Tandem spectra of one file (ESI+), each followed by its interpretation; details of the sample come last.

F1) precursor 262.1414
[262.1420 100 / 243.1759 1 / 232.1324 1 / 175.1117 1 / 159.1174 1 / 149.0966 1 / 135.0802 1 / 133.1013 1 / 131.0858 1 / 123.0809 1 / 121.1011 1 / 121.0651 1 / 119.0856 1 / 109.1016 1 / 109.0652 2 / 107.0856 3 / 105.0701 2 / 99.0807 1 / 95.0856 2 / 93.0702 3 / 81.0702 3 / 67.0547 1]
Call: The ion is C13H21NNaO3+. This ion alone may not settle the call. (p = 0.95). Eluted at 271 s.
Assigned peaks: 67.0547: C5H7+ | 81.0702: C6H9+ | 93.0702: C7H9+ | 95.0856: C7H11+ | 99.0807: C6H11O+ | 105.0701: C8H9+ | 107.0856: C8H11+ | 109.0652: C7H9O+ | 109.1016: C8H13+ | 119.0856: C9H11+ | 121.0651: C8H9O+ | 121.1011: C9H13+ | 123.0809: C8H11O+ | 131.0858: C10H11+ | 133.1013: C10H13+ | 135.0802: C9H11O+ | 149.0966: C10H13O+ | 159.1174: C12H15+ | 175.1117: C12H15O+ (loss of CH6NNaO2) | 262.1420: C13H21NNaO3+ (precursor)

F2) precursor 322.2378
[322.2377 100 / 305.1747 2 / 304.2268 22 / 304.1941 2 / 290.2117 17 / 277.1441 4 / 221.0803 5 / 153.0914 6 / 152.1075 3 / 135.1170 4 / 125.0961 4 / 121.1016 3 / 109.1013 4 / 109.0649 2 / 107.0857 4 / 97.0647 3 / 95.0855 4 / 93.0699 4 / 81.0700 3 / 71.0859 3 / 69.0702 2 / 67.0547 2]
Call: The ion is C19H32NO3+. (p = 1.00). Eluted at 272 s.
Assigned peaks: 67.0547: C5H7+ | 69.0702: C5H9+ | 71.0859: C5H11+ | 81.0700: C6H9+ | 93.0699: C7H9+ | 95.0855: C7H11+ | 97.0647: C6H9O+ | 107.0857: C8H11+ | 109.0649: C7H9O+ | 109.1013: C8H13+ | 121.1016: C9H13+ | 125.0961: C8H13O+ | 135.1170: C10H15+ | 152.1075: C9H14NO+ | 153.0914: C9H13O2+ | 290.2117: C18H28NO2+ (loss of CH4O) | 304.2268: C19H30NO2+ (loss of H2O) | 322.2377: C19H32NO3+ (precursor)

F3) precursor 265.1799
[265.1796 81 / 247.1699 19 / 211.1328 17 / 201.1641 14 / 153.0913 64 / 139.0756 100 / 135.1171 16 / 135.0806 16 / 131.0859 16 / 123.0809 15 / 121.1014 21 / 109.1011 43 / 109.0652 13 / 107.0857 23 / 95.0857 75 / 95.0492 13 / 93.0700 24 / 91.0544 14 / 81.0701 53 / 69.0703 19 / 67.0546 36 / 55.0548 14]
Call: The ion is C16H25O3+. (p = 1.00). Eluted at 275 s.
Assigned peaks: 55.0548: C4H7+ | 67.0546: C5H7+ | 69.0703: C5H9+ | 81.0701: C6H9+ | 91.0544: C7H7+ | 93.0700: C7H9+ | 95.0492: C6H7O+ | 95.0857: C7H11+ | 107.0857: C8H11+ | 109.0652: C7H9O+ | 109.1011: C8H13+ | 121.1014: C9H13+ | 123.0809: C8H11O+ | 131.0859: C10H11+ | 135.0806: C9H11O+ | 135.1171: C10H15+ | 139.0756: C8H11O2+ | 153.0913: C9H13O2+ | 201.1641: C15H21+ (loss of CH2O2 + H2O) | 211.1328: C12H19O3+ (loss of C4H6) | 247.1699: C16H23O2+ (loss of H2O) | 265.1796: C16H25O3+ (precursor)

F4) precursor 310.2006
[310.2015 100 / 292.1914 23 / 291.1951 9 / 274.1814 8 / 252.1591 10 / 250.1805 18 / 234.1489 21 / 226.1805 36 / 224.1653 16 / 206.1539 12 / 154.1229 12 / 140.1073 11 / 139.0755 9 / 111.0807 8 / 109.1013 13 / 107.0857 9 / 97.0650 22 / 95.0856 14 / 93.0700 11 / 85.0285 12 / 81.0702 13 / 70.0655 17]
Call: Level 4: C17H28NO4+. Eluted at 275 s.
Assigned peaks: 70.0655: C4H8N+ | 81.0702: C6H9+ | 85.0285: C4H5O2+ | 93.0700: C7H9+ | 95.0856: C7H11+ | 97.0650: C6H9O+ | 107.0857: C8H11+ | 109.1013: C8H13+ | 111.0807: C7H11O+ | 139.0755: C8H11O2+ | 140.1073: C8H14NO+ | 154.1229: C9H16NO+ | 206.1539: C13H20NO+ | 224.1653: C13H22NO2+ (loss of C4H6O2) | 226.1805: C13H24NO2+ (loss of C4H4O2) | 234.1489: C14H20NO2+ (loss of C3H8O2) | 250.1805: C15H24NO2+ (loss of C2H4O2) | 252.1591: C14H22NO3+ (loss of C3H6O) | 274.1814: C17H24NO2+ (loss of 2 H2O) | 292.1914: C17H26NO3+ (loss of H2O) | 310.2015: C17H28NO4+ (precursor)

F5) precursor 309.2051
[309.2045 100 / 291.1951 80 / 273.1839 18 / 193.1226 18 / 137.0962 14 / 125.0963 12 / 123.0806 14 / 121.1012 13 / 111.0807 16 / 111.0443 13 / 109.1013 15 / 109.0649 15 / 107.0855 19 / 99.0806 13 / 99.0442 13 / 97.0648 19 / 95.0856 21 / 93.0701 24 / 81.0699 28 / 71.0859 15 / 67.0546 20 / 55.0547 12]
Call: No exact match. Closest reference: FA 18:3;O ([M+H]+ 295.2268), shifted by +13.9793 (+O -H2). Formula C18H28O4, [M+H]+. The scaffold is a hypothesis. Eluted at 277 s.
Assigned peaks: 55.0547: C4H7+ | 67.0546: C5H7+ | 71.0859: C5H11+ | 81.0699: C6H9+ | 93.0701: C7H9+ | 95.0856: C7H11+ | 97.0648: C6H9O+ | 99.0806: C6H11O+ | 107.0855: C8H11+ | 109.0649: C7H9O+ | 109.1013: C8H13+ | 111.0443: C6H7O2+ | 111.0807: C7H11O+ | 121.1012: C9H13+ | 123.0806: C8H11O+ | 125.0963: C8H13O+ | 137.0962: C9H13O+ | 193.1226: C12H17O2+ | 291.1951: C18H27O3+ (loss of H2O) | 309.2045: C18H29O4+ (precursor)

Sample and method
Organism or sample type: Homo sapiens
Mass spectrometer: Q Exactive
Material: feces
Method: C18 RP-UHPLC Q Exactive positive
Swab type: S3
Extract: 50% methanol
Title: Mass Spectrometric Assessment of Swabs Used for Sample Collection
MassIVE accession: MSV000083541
